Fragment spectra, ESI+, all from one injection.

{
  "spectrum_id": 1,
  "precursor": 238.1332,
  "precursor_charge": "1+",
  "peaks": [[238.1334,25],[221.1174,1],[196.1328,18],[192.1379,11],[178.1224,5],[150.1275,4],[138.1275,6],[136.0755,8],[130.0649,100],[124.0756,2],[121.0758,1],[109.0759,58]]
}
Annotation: Likely formula C15H15N3 ([M+H]+, ion C15H16N3+). Likely class: Indoles and derivatives. RT 3.6 min.
Fragment ions: m/z 109.0759 C6H9N2+ loss of C9H7N; m/z 130.0649 C9H8N+ loss of C6H8N2; m/z 238.1334 precursor

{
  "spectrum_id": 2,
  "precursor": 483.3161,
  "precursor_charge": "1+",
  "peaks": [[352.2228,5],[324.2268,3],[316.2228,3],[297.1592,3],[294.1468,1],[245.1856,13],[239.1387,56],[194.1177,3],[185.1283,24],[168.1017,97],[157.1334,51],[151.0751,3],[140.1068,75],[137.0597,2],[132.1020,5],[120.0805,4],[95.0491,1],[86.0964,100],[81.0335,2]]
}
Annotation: Likely formula C24H42N4O6 ([M+H]+, ion C24H43N4O6+). Likely class: Carboxylic acids and derivatives. RT 3.7 min.
Fragment ions: m/z 86.0964 C5H12N+; m/z 132.1020 C6H14NO2+; m/z 140.1068 C8H14NO+; m/z 157.1334 C8H17N2O+; m/z 168.1017 C9H14NO2+; m/z 185.1283 C9H17N2O2+; m/z 239.1387 C12H19N2O3+; m/z 245.1856 C12H25N2O3+; m/z 352.2228 C18H30N3O4+ loss of C6H13NO2

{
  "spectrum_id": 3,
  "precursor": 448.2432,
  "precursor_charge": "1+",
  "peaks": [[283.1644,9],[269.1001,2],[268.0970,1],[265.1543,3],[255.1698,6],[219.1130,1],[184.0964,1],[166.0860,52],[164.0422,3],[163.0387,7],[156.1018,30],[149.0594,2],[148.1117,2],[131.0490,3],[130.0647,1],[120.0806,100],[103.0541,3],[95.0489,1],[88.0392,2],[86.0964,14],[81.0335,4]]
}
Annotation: Likely formula C23H33N3O6 ([M+H]+, ion C23H34N3O6+). Likely class: Carboxylic acids and derivatives. RT 3.7 min.
Fragment ions: m/z 86.0964 C5H12N+; m/z 120.0806 C8H10N+; m/z 156.1018 C8H14NO2+; m/z 163.0387 C9H7O3+; m/z 166.0860 C9H12NO2+; m/z 255.1698 C13H23N2O3+ loss of C10H11NO3; m/z 283.1644 C14H23N2O4+ loss of C9H11NO2

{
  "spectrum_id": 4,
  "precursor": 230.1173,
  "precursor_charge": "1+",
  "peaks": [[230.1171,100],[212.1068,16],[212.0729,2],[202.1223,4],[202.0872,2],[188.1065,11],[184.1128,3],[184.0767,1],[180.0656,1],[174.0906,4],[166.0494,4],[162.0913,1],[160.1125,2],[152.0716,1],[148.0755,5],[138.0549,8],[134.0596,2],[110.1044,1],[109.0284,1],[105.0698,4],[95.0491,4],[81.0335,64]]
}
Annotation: Composition C14H16NO2+; not identified further. RT 3.7 min.
Fragment ions: m/z 81.0335 C5H5O+ loss of C9H11NO; m/z 95.0491 C6H7O+ loss of C8H9NO; m/z 105.0698 C8H9+ loss of C6H7NO2; m/z 138.0549 C7H8NO2+ loss of C7H8; m/z 148.0755 C9H10NO+ loss of C5H6O; m/z 174.0906 C11H12NO+ loss of C3H4O; m/z 188.1065 C12H14NO+ loss of C2H2O; m/z 202.1223 C13H16NO+ loss of CO; m/z 212.1068 C14H14NO+ loss of H2O; m/z 230.1171 precursor

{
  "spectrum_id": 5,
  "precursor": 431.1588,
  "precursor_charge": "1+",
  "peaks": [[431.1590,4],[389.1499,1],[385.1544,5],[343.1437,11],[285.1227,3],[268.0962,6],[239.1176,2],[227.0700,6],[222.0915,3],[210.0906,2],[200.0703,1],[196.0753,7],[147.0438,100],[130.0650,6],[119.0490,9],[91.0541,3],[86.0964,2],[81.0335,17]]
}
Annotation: Composition C25H23N2O5+; not identified further. RT 3.7 min.
Fragment ions: m/z 81.0335 C5H5O+; m/z 119.0490 C8H7O+; m/z 130.0650 C9H8N+; m/z 147.0438 C9H7O2+; m/z 196.0753 C13H10NO+; m/z 227.0700 C14H11O3+; m/z 268.0962 C16H14NO3+ loss of C9H9NO2; m/z 343.1437 C22H19N2O2+ loss of C3H4O3; m/z 385.1544 C24H21N2O3+ loss of CH2O2; m/z 431.1590 precursor

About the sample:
Instrument: Q Exactive
Extract: methanol-water (1:1)
Method: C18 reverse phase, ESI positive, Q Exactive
Run type: standard
Material: coffee stain extract
Project: phase2 1000 teeth
